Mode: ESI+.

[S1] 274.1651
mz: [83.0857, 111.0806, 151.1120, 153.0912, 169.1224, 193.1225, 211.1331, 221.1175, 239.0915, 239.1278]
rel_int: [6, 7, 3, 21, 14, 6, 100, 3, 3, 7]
Composition C13H24NO5+; not identified further. tR 4.5 min.

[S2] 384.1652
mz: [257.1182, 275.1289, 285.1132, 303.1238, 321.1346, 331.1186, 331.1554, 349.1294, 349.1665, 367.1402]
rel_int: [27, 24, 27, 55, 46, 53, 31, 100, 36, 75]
Composition C18H26NO8+; not identified further. tR 4.5 min.

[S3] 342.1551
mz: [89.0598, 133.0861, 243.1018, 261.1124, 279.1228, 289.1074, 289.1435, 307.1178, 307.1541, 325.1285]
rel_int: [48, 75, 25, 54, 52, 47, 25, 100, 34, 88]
Composition C16H24NO7+; not identified further. tR 4.4 min.

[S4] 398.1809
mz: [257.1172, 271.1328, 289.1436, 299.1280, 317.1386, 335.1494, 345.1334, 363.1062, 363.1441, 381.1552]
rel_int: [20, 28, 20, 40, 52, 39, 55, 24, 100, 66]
Likely formula C19H24O8 ([M+NH4]+, ion C19H28NO8+). tR 4.5 min.

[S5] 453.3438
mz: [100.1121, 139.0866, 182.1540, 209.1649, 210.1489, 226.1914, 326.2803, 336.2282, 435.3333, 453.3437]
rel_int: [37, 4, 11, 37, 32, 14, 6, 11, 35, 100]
Composition C24H45N4O4+; not identified further. tR 4.4 min.

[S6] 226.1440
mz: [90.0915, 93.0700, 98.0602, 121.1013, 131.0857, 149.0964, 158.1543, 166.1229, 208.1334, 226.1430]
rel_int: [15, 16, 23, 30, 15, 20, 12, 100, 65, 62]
Composition C12H20NO3+; not identified further. tR 4.4 min.

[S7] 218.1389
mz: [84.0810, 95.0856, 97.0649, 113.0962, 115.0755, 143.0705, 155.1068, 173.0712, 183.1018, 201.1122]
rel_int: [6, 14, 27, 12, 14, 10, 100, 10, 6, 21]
Composition C10H20NO4+; not identified further. tR 4.3 min.

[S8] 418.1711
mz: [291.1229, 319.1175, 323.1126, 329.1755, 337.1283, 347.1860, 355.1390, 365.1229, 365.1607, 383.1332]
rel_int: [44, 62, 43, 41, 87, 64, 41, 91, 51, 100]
Likely formula C18H24O10 ([M+NH4]+, ion C18H28NO10+). tR 4.5 min.

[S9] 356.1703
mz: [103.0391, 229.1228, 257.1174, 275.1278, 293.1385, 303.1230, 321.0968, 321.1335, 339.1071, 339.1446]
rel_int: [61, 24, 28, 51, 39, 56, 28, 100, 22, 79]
Composition C17H26NO7+; not identified further. tR 4.5 min.

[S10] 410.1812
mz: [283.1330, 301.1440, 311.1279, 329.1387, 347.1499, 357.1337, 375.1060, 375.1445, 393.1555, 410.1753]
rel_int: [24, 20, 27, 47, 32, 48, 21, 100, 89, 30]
Likely formula C20H24O8 ([M+NH4]+, ion C20H28NO8+). tR 4.5 min.

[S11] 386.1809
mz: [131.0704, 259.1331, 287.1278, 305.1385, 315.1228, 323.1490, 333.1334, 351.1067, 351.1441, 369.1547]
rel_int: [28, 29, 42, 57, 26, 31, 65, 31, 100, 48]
Likely formula C18H24O8 ([M+NH4]+, ion C18H28NO8+). tR 4.5 min.

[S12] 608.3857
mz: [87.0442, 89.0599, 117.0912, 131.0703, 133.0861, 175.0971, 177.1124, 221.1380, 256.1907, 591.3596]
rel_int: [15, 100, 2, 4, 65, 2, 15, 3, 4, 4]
Level 3: C26H54O14 | [M+NH4]+ | HO-PEG13-OH or isomer | O(CCOCCOCCOCCO)CCOCCOCCOCCOCCOCCOCCOCCOCCO. tR 4.4 min.

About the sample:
Source given for the study: Ocean Environmental Samples
Instrument: Q Exactive
This injection: method: Q Exactive
Project: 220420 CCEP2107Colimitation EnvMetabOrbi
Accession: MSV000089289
